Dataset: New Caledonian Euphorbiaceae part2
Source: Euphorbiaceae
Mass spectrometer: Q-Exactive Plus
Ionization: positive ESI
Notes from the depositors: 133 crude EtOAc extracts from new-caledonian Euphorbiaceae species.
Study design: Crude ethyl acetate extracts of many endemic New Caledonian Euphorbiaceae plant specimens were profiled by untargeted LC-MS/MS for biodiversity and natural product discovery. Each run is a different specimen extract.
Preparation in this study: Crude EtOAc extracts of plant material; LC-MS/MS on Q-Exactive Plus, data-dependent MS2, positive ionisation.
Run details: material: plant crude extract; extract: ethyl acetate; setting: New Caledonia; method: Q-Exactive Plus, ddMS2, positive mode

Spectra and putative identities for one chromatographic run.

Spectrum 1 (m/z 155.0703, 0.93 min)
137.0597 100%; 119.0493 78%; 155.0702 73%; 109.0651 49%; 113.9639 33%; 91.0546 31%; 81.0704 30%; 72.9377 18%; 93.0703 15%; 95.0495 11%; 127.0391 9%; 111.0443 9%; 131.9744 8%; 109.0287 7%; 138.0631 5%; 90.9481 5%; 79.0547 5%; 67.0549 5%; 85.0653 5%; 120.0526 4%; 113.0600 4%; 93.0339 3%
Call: Formula C8H10O3, ion [M+H]+. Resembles Terrein (CC=CC1=CC(=O)C(O)C1O) but not peak for peak; possibly an isomer. The isomer CCCC1CC(=O)C(=O)C1=O fits about as well.
Annotated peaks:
- m/z 155.0702 precursor
- m/z 137.0597 C8H9O2+
- m/z 119.0493 C8H7O+
- m/z 111.0443 C6H7O2+
- m/z 109.0651 C7H9O+
- m/z 95.0495 C6H7O+
- m/z 93.0703 C7H9+
- m/z 91.0546 C7H7+
- m/z 81.0704 C6H9+
- m/z 79.0547 C6H7+

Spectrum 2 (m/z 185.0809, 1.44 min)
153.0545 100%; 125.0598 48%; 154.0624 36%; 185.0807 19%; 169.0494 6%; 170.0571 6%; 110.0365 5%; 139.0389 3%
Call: Level 2: 3,4,5-Trimethoxyphenol | C9H12O4 | [M+H]+ | COc1cc(O)cc(OC)c1OC.
Annotated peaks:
- m/z 185.0807 precursor
- m/z 154.0624 C8H10O3+•
- m/z 153.0545 C8H9O3+
- m/z 139.0389 C7H7O3+
- m/z 125.0598 C7H9O2+

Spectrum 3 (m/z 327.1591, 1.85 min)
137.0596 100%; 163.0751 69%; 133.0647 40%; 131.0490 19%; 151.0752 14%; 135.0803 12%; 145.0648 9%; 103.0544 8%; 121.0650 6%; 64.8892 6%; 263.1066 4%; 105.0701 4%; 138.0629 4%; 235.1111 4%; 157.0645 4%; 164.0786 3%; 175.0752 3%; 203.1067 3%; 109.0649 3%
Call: Neutral formula C20H26O6 ([M+H-2H2O]+); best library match Secoisolariciresinol, SMILES COc1cc(CC(CO)C(CO)Cc2ccc(O)c(OC)c2)ccc1O.
Annotated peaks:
- m/z 263.1066 C18H15O2+
- m/z 203.1067 C13H15O2+
- m/z 175.0752 C11H11O2+
- m/z 163.0751 C10H11O2+
- m/z 157.0645 C11H9O+
- m/z 151.0752 C9H11O2+
- m/z 145.0648 C10H9O+
- m/z 137.0596 C8H9O2+ (piece *Cc1ccc(O)c(OC)c1)
- m/z 135.0803 C9H11O+
- m/z 133.0647 C9H9O+
- m/z 131.0490 C9H7O+
- m/z 121.0650 C8H9O+
- m/z 109.0649 C7H9O+
- m/z 105.0701 C8H9+
- m/z 103.0544 C8H7+

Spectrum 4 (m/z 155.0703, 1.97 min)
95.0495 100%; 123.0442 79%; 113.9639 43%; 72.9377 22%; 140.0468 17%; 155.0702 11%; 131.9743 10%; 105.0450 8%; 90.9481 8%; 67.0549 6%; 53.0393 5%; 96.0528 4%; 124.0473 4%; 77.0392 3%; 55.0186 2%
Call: Level 2: Hydroxytyrosol | C8H10O3 | [M+H]+ | c1(O)ccc(CCO)cc1O.
Annotated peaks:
- m/z 155.0702 precursor
- m/z 140.0468 C7H8O3+•
- m/z 123.0442 C7H7O2+
- m/z 95.0495 C6H7O+
- m/z 67.0549 C5H7+
- m/z 53.0393 C4H5+

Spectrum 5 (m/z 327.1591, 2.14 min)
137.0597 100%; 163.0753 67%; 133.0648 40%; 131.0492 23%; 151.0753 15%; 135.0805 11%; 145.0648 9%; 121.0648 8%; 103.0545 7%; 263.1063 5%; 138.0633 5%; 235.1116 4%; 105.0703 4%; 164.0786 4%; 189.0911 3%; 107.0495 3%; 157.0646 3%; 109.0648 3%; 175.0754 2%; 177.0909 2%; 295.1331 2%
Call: Secoisolariciresinol, C20H26O6, [M+H-2H2O]+, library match (level 2). SMILES c1(CC(CO)C(CO)Cc2ccc(O)c(OC)c2)ccc(O)c(OC)c1. Belongs to Dibenzylbutane lignans.
Annotated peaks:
- m/z 295.1331 C19H19O3+
- m/z 263.1063 C18H15O2+
- m/z 235.1116 C17H15O+
- m/z 189.0911 C12H13O2+
- m/z 177.0909 C11H13O2+
- m/z 175.0754 C11H11O2+
- m/z 163.0753 C10H11O2+
- m/z 157.0646 C11H9O+
- m/z 151.0753 C9H11O2+
- m/z 145.0648 C10H9O+
- m/z 137.0597 C8H9O2+ (piece *Cc1ccc(O)c(OC)c1)
- m/z 135.0805 C9H11O+
- m/z 133.0648 C9H9O+
- m/z 131.0492 C9H7O+
- m/z 121.0648 C8H9O+
- m/z 109.0648 C7H9O+
- m/z 107.0495 C7H7O+ hydroxybenzyl
- m/z 105.0703 C8H9+
- m/z 103.0545 C8H7+

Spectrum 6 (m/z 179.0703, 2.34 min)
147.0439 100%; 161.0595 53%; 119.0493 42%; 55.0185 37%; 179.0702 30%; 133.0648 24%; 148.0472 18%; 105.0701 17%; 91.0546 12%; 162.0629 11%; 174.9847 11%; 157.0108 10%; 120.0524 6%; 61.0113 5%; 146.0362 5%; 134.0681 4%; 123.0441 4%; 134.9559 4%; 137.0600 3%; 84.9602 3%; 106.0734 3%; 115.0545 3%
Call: Coniferyl aldehyde, C10H10O3, [M+H]+, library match (level 2). SMILES COc1cc(C=CC=O)ccc1O.
Annotated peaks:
- m/z 179.0702 precursor
- m/z 161.0595 C10H9O2+
- m/z 147.0439 C9H7O2+ coumaroyl acylium
- m/z 137.0600 C8H9O2+
- m/z 133.0648 C9H9O+
- m/z 123.0441 C7H7O2+ (piece *c1ccc(O)c(OC)c1)
- m/z 119.0493 C8H7O+
- m/z 115.0545 C9H7+
- m/z 105.0701 C8H9+
- m/z 91.0546 C7H7+ benzyl/tropylium
- m/z 55.0185 C3H3O+

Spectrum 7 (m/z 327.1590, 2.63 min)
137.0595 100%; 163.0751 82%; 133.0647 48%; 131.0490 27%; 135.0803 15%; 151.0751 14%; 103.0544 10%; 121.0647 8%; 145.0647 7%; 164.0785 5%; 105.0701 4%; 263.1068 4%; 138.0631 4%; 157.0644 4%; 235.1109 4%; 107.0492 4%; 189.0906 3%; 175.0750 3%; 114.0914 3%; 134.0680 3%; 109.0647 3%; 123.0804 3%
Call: Putatively Secoisolariciresinol (C20H26O6, [M+H-2H2O]+): COc1cc(CC(CO)C(CO)Cc2ccc(O)c(OC)c2)ccc1O. Compound class: Lignans, neolignans and related compounds > Dibenzylbutane lignans.
Annotated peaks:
- m/z 263.1068 C18H15O2+
- m/z 189.0906 C12H13O2+
- m/z 175.0750 C11H11O2+
- m/z 163.0751 C10H11O2+
- m/z 157.0644 C11H9O+
- m/z 151.0751 C9H11O2+
- m/z 145.0647 C10H9O+
- m/z 137.0595 C8H9O2+ (piece *Cc1ccc(O)c(OC)c1)
- m/z 135.0803 C9H11O+
- m/z 133.0647 C9H9O+
- m/z 131.0490 C9H7O+
- m/z 123.0804 C8H11O+
- m/z 121.0647 C8H9O+
- m/z 109.0647 C7H9O+
- m/z 107.0492 C7H7O+ hydroxybenzyl
- m/z 105.0701 C8H9+
- m/z 103.0544 C8H7+

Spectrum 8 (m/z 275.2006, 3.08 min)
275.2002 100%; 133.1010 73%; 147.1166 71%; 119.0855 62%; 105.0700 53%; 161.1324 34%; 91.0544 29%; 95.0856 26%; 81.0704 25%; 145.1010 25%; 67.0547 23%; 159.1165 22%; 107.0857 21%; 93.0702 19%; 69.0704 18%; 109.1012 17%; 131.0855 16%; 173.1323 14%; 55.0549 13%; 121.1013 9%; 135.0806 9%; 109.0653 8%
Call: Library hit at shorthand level: FA 18:4;O | C18H28O3 | [M+H-H2O]+. Compound class: fatty acid.
Annotated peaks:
- m/z 275.2002 precursor
- m/z 173.1323 C13H17+
- m/z 161.1324 C12H17+
- m/z 159.1165 C12H15+
- m/z 147.1166 C11H15+
- m/z 145.1010 C11H13+
- m/z 135.0806 C9H11O+
- m/z 131.0855 C10H11+
- m/z 119.0855 C9H11+
- m/z 109.1012 C8H13+
- m/z 109.0653 C7H9O+
- m/z 107.0857 C8H11+
- m/z 105.0700 C8H9+
- m/z 95.0856 C7H11+
- m/z 93.0702 C7H9+
- m/z 91.0544 C7H7+
- m/z 81.0704 C6H9+
- m/z 69.0704 C5H9+
- m/z 67.0547 C5H7+
- m/z 55.0549 C4H7+

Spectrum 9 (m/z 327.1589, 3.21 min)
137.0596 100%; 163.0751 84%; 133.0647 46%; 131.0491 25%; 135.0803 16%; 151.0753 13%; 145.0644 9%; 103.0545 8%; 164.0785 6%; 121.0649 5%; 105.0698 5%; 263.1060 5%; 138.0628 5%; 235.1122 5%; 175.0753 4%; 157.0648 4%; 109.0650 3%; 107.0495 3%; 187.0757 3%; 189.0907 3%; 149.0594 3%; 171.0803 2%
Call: Level 2: Secoisolariciresinol | C20H26O6 | [M+H-2H2O]+ | COc1cc(CC(CO)C(CO)Cc2ccc(O)c(OC)c2)ccc1O. Class: Dibenzylbutane lignans.
Annotated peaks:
- m/z 235.1122 C17H15O+
- m/z 189.0907 C12H13O2+
- m/z 187.0757 C12H11O2+
- m/z 175.0753 C11H11O2+
- m/z 171.0803 C12H11O+
- m/z 163.0751 C10H11O2+
- m/z 157.0648 C11H9O+
- m/z 151.0753 C9H11O2+
- m/z 149.0594 C9H9O2+
- m/z 145.0644 C10H9O+
- m/z 137.0596 C8H9O2+ (piece *Cc1ccc(O)c(OC)c1)
- m/z 135.0803 C9H11O+
- m/z 133.0647 C9H9O+
- m/z 131.0491 C9H7O+
- m/z 121.0649 C8H9O+
- m/z 109.0650 C7H9O+
- m/z 107.0495 C7H7O+ hydroxybenzyl
- m/z 105.0698 C8H9+
- m/z 103.0545 C8H7+

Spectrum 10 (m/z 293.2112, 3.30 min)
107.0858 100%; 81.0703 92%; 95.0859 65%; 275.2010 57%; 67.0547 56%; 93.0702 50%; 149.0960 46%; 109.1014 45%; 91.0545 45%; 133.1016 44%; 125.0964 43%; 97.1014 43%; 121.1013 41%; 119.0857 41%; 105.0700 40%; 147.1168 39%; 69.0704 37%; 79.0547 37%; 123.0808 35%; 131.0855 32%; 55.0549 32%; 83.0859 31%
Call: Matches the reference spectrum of FA 18:2;O3: C18H32O5, ion [M+H-2H2O]+.
Annotated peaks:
- m/z 275.2010 C18H27O2+
- m/z 149.0960 C10H13O+
- m/z 147.1168 C11H15+
- m/z 131.0855 C10H11+
- m/z 125.0964 C8H13O+
- m/z 123.0808 C8H11O+
- m/z 119.0857 C9H11+
- m/z 109.1014 C8H13+
- m/z 107.0858 C8H11+
- m/z 105.0700 C8H9+
- m/z 97.1014 C7H13+
- m/z 95.0859 C7H11+
- m/z 93.0702 C7H9+
- m/z 91.0545 C7H7+
- m/z 83.0859 C6H11+
- m/z 81.0703 C6H9+
- m/z 79.0547 C6H7+
- m/z 69.0704 C5H9+
- m/z 67.0547 C5H7+
- m/z 55.0549 C4H7+

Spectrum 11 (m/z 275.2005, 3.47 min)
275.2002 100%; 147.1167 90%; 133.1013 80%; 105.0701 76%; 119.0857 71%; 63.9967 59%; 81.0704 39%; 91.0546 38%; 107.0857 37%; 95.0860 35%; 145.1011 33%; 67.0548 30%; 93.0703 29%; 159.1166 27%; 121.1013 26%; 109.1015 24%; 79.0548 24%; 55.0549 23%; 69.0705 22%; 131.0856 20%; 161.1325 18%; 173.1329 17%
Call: FA 18:4;O, C18H28O3, [M+H-H2O]+ (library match). Only the carbons, unsaturation and extra oxygens of the chain are known. Belongs to fatty acid.
Annotated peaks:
- m/z 275.2002 precursor
- m/z 173.1329 C13H17+
- m/z 161.1325 C12H17+
- m/z 159.1166 C12H15+
- m/z 147.1167 C11H15+
- m/z 145.1011 C11H13+
- m/z 131.0856 C10H11+
- m/z 119.0857 C9H11+
- m/z 109.1015 C8H13+
- m/z 107.0857 C8H11+
- m/z 105.0701 C8H9+
- m/z 95.0860 C7H11+
- m/z 93.0703 C7H9+
- m/z 91.0546 C7H7+
- m/z 81.0704 C6H9+
- m/z 79.0548 C6H7+
- m/z 69.0705 C5H9+
- m/z 67.0548 C5H7+
- m/z 55.0549 C4H7+

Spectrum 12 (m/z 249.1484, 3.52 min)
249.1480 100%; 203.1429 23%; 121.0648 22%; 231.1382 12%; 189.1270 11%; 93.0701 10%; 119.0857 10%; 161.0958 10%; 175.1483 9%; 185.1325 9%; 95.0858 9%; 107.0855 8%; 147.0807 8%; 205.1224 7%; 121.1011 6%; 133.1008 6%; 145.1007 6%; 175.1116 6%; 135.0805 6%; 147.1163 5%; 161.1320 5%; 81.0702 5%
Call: Tentative: Terrecyclic Acid (C15H20O3, [M+H]+), C=C1C(=O)CC2C3CCC(C(=O)O)C12CC3(C)C, or a close isomer. The isomer 1,2-Dihydro-alpha-santonin (CC1=C2C3OC(=O)C(C)C3CCC2(C)CCC1=O) fits about as well. (Prenol lipids).
Annotated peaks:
- m/z 249.1480 precursor
- m/z 231.1382 C15H19O2+
- m/z 203.1429 C14H19O+
- m/z 189.1270 C13H17O+
- m/z 185.1325 C14H17+
- m/z 175.1483 C13H19+
- m/z 175.1116 C12H15O+
- m/z 161.1320 C12H17+
- m/z 161.0958 C11H13O+
- m/z 147.1163 C11H15+
- m/z 147.0807 C10H11O+
- m/z 145.1007 C11H13+
- m/z 119.0857 C9H11+
- m/z 107.0855 C8H11+
- m/z 95.0858 C7H11+
- m/z 93.0701 C7H9+

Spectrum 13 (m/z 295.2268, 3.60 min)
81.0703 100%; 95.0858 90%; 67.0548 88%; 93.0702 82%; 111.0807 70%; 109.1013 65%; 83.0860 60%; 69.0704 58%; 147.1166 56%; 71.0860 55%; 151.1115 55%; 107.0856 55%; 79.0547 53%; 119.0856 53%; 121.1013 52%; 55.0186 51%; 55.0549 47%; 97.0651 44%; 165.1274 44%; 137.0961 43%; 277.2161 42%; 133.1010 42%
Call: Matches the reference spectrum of FA 18:3;O: C18H30O3, ion [M+H]+. The places of the oxygens and of any double bond are not determined. (fatty acid).
Annotated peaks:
- m/z 277.2161 C18H29O2+
- m/z 165.1274 C11H17O+
- m/z 151.1115 C10H15O+
- m/z 147.1166 C11H15+
- m/z 137.0961 C9H13O+
- m/z 119.0856 C9H11+
- m/z 109.1013 C8H13+
- m/z 107.0856 C8H11+
- m/z 97.0651 C6H9O+
- m/z 95.0858 C7H11+
- m/z 93.0702 C7H9+
- m/z 83.0860 C6H11+
- m/z 81.0703 C6H9+
- m/z 79.0547 C6H7+
- m/z 71.0860 C5H11+
- m/z 69.0704 C5H9+
- m/z 67.0548 C5H7+
- m/z 55.0549 C4H7+

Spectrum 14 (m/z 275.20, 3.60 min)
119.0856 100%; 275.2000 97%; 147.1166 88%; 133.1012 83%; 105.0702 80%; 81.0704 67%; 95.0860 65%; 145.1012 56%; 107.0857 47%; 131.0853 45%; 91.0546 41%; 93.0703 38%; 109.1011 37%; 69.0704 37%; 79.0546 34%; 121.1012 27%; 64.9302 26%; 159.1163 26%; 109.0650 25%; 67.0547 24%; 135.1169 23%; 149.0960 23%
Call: Lipid FA 18:4;O (C18H28O3, [M+H-H2O]+), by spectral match. The places of the oxygens and of any double bond are not determined.
Annotated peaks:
- m/z 275.2000 precursor
- m/z 159.1163 C12H15+
- m/z 149.0960 C10H13O+
- m/z 147.1166 C11H15+
- m/z 145.1012 C11H13+
- m/z 135.1169 C10H15+
- m/z 131.0853 C10H11+
- m/z 119.0856 C9H11+
- m/z 109.1011 C8H13+
- m/z 109.0650 C7H9O+
- m/z 107.0857 C8H11+
- m/z 105.0702 C8H9+
- m/z 95.0860 C7H11+
- m/z 93.0703 C7H9+
- m/z 91.0546 C7H7+
- m/z 81.0704 C6H9+
- m/z 79.0546 C6H7+
- m/z 69.0704 C5H9+
- m/z 67.0547 C5H7+

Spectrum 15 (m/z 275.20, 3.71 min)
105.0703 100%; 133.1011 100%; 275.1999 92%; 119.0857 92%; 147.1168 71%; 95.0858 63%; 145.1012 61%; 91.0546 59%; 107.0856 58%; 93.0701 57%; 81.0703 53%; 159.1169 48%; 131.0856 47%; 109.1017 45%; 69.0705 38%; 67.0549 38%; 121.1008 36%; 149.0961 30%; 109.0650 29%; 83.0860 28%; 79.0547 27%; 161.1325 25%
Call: FA 18:4;O, C18H28O3, [M+H-H2O]+ (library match). The places of the oxygens and of any double bond are not determined.
Annotated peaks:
- m/z 275.1999 precursor
- m/z 161.1325 C12H17+
- m/z 159.1169 C12H15+
- m/z 149.0961 C10H13O+
- m/z 147.1168 C11H15+
- m/z 145.1012 C11H13+
- m/z 131.0856 C10H11+
- m/z 119.0857 C9H11+
- m/z 109.1017 C8H13+
- m/z 109.0650 C7H9O+
- m/z 107.0856 C8H11+
- m/z 105.0703 C8H9+
- m/z 95.0858 C7H11+
- m/z 93.0701 C7H9+
- m/z 91.0546 C7H7+
- m/z 83.0860 C6H11+
- m/z 81.0703 C6H9+
- m/z 79.0547 C6H7+
- m/z 69.0705 C5H9+
- m/z 67.0549 C5H7+

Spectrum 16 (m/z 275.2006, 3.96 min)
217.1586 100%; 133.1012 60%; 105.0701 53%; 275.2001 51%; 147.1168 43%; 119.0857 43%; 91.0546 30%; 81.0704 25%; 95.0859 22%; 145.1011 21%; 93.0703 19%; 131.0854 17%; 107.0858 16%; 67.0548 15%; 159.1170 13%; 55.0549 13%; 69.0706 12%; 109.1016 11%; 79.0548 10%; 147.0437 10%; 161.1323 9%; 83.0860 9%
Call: Level 4: C18H27O2+.
Annotated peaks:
- m/z 275.2001 precursor
- m/z 217.1586 C15H21O+
- m/z 161.1323 C12H17+
- m/z 159.1170 C12H15+
- m/z 147.1168 C11H15+
- m/z 147.0437 C9H7O2+
- m/z 145.1011 C11H13+
- m/z 131.0854 C10H11+
- m/z 119.0857 C9H11+
- m/z 109.1016 C8H13+
- m/z 107.0858 C8H11+
- m/z 105.0701 C8H9+
- m/z 95.0859 C7H11+
- m/z 93.0703 C7H9+
- m/z 91.0546 C7H7+
- m/z 83.0860 C6H11+
- m/z 81.0704 C6H9+
- m/z 79.0548 C6H7+
- m/z 69.0706 C5H9+
- m/z 67.0548 C5H7+
- m/z 55.0549 C4H7+

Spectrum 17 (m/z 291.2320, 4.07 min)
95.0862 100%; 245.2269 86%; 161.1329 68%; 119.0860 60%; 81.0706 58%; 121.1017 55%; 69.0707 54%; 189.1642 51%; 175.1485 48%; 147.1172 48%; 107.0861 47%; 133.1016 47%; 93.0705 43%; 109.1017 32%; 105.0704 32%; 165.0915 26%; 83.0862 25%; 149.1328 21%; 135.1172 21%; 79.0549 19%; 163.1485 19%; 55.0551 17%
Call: Formula C19H30O2, ion [M+H]+. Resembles Androsterone (C12CCC3(C)C(=O)CCC3C1CCC1CC(O)CCC12C) but not peak for peak; possibly an isomer. The spectrum does not separate it from Dihydrotestosterone (CC12CCC3C(CCC4CC(=O)CCC43C)C1CCC2O).
Annotated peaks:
- m/z 189.1642 C14H21+
- m/z 163.1485 C12H19+
- m/z 161.1329 C12H17+
- m/z 147.1172 C11H15+
- m/z 135.1172 C10H15+
- m/z 119.0860 C9H11+
- m/z 107.0861 C8H11+
- m/z 105.0704 C8H9+
- m/z 95.0862 C7H11+
- m/z 93.0705 C7H9+
- m/z 83.0862 C6H11+
- m/z 81.0706 C6H9+
- m/z 79.0549 C6H7+
- m/z 69.0707 C5H9+
- m/z 55.0551 C4H7+

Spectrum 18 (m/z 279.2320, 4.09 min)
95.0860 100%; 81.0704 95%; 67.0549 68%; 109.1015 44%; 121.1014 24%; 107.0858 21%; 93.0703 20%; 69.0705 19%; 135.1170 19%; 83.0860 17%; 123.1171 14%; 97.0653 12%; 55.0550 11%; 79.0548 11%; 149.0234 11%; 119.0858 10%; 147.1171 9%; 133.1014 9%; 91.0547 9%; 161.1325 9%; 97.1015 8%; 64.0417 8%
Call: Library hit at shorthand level: FA 18:2;O | C18H32O3 | [M+H-H2O]+. (fatty acid).
Annotated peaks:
- m/z 147.1171 C11H15+
- m/z 135.1170 C10H15+
- m/z 123.1171 C9H15+
- m/z 119.0858 C9H11+
- m/z 109.1015 C8H13+
- m/z 107.0858 C8H11+
- m/z 97.1015 C7H13+
- m/z 97.0653 C6H9O+
- m/z 95.0860 C7H11+
- m/z 93.0703 C7H9+
- m/z 91.0547 C7H7+
- m/z 83.0860 C6H11+
- m/z 81.0704 C6H9+
- m/z 79.0548 C6H7+
- m/z 69.0705 C5H9+
- m/z 67.0549 C5H7+
- m/z 55.0550 C4H7+

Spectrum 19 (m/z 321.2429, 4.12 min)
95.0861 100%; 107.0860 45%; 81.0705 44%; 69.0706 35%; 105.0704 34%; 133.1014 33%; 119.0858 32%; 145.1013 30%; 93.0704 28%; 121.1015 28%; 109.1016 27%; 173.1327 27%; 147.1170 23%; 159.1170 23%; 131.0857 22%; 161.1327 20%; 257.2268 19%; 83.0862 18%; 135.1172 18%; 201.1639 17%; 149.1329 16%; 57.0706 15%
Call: [M+H]+ of C20H32O3; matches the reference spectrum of CC1=CCC(C(C)(C)O)CCC(C)=CCCC(C(=O)O)=CCC1. Ambiguous: Grindelic acid (CC1=CCC2C(C)(C)CCCC2(C)C12CCC(C)(CC(=O)O)O2) fits too. Class: Lipids and lipid-like molecules > Prenol lipids.
Annotated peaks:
- m/z 257.2268 C19H29+
- m/z 201.1639 C15H21+
- m/z 173.1327 C13H17+
- m/z 161.1327 C12H17+
- m/z 159.1170 C12H15+
- m/z 149.1329 C11H17+
- m/z 147.1170 C11H15+
- m/z 145.1013 C11H13+
- m/z 135.1172 C10H15+
- m/z 131.0857 C10H11+
- m/z 119.0858 C9H11+
- m/z 109.1016 C8H13+
- m/z 107.0860 C8H11+
- m/z 105.0704 C8H9+
- m/z 95.0861 C7H11+
- m/z 93.0704 C7H9+
- m/z 83.0862 C6H11+
- m/z 81.0705 C6H9+
- m/z 69.0706 C5H9+

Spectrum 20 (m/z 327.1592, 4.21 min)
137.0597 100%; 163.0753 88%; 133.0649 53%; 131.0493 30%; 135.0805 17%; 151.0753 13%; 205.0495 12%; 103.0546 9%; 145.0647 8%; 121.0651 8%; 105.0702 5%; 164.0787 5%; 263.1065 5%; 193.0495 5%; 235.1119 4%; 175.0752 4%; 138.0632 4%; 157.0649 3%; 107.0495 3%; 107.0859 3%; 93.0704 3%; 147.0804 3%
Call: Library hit: Secoisolariciresinol; C20H26O6; [M+H-2H2O]+; C(c1ccc(O)c(OC)c1)C(CO)C(CO)Cc1ccc(O)c(OC)c1. Class: Lignans, neolignans and related compounds > Dibenzylbutane lignans.
Annotated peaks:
- m/z 263.1065 C18H15O2+
- m/z 235.1119 C17H15O+
- m/z 175.0752 C11H11O2+
- m/z 163.0753 C10H11O2+
- m/z 157.0649 C11H9O+
- m/z 151.0753 C9H11O2+
- m/z 147.0804 C10H11O+
- m/z 145.0647 C10H9O+
- m/z 137.0597 C8H9O2+ (piece *Cc1ccc(O)c(OC)c1)
- m/z 135.0805 C9H11O+
- m/z 133.0649 C9H9O+
- m/z 131.0493 C9H7O+
- m/z 121.0651 C8H9O+
- m/z 107.0495 C7H7O+ hydroxybenzyl
- m/z 105.0702 C8H9+
- m/z 103.0546 C8H7+
